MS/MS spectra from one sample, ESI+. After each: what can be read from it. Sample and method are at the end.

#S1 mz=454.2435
93.0700 304 [C7H9+]
95.0856 292 [C7H11+]
99.0441 585 [C5H7O2+]
107.0856 328 [C8H11+]
109.0649 318 [C7H9O+]
121.1013 302 [C9H13+]
133.1012 313 [C10H13+]
145.1013 290 [C11H13+]
313.1801 312 [C20H25O3+]
323.1643 292 [C21H23O3+]
327.1594 345 [C20H23O4+]
341.1382 289 [C20H21O5+]
341.1756 514 [C21H25O4+]
355.1908 394 [C22H27O4+ (CH9NO4 lost)]
359.1488 341 [C20H23O6+ (C3H13NO2 lost)]
359.1862 440 [C21H27O5+ (C2H9NO3 lost)]
373.1637 318
373.2019 617 [C22H29O5+ (CH7NO3 lost)]
387.1806 477 [C22H27O6+ (CH9NO2 lost)]
391.1747 348 [C21H27O7+ (C2H9NO lost)]
391.2125 308 [C22H31O6+ (CH5NO2 lost)]
401.1956 728 [C23H29O6+ (2 H2O + NH3 lost)]
405.1442 305
405.1990 385
419.1662 464
419.2074 999 [C23H31O7+ (H2O + NH3 lost)]
437.1773 360
437.2292 426
-> C23H36NO8+; most likely C23H32O8 as [M+NH4]+. No structure assigned. Estimated probability 0.93. It comes off at 7.6 min.

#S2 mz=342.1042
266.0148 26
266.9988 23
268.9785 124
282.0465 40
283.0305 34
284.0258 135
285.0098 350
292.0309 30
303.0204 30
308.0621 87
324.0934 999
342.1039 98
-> Unknown. It comes off at 7.6 min.

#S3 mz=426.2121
95.0856 252 [C7H11+]
99.0441 346 [C5H7O2+]
109.0649 253 [C7H9O+]
243.1381 244 [C16H19O2+]
271.1333 306
285.1488 376 [C18H21O3+]
299.1282 275 [C18H19O4+]
299.1645 272 [C19H23O3+]
303.1595 287 [C18H23O4+]
313.1437 465 [C19H21O4+]
313.1803 255 [C20H25O3+]
317.1754 296 [C19H25O4+]
327.1593 290 [C20H23O4+ (CH9NO4 lost)]
327.1962 239
331.1543 587 [C19H23O5+ (C2H9NO3 lost)]
341.1385 242 [C20H21O5+ (CH11NO3 lost)]
345.1700 535 [C20H25O5+ (CH7NO3 lost)]
345.2069 300
349.1651 327 [C19H25O6+ (C2H7NO2 lost)]
359.1491 501 [C20H23O6+ (CH9NO2 lost)]
363.1806 500 [C20H27O6+ (CH5NO2 lost)]
373.1639 505 [C21H25O6+ (2 H2O + NH3 lost)]
373.2023 444
377.1594 590 [C20H25O7+ (CH7NO lost)]
391.1752 999 [C21H27O7+ (H2O + NH3 lost)]
391.2137 388
409.1854 691 [C21H29O8+ (NH3 lost)]
426.2101 298 [precursor]
-> C21H32NO8+; most likely C21H28O8 as [M+NH4]+. No structure assigned. Estimated probability 0.98. It comes off at 7.6 min.

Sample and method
Source given for the study: environmental samples
Acquired on: Q Exactive
Study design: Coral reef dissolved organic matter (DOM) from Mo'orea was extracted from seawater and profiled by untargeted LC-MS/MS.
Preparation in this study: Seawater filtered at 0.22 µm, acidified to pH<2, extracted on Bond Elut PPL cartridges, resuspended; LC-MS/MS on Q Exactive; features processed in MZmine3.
Method: Q Exactive LC-MS/MS, PPL extract
Setting: coral reef, Mo'orea
Material: seawater DOM (PPL extract)
Title: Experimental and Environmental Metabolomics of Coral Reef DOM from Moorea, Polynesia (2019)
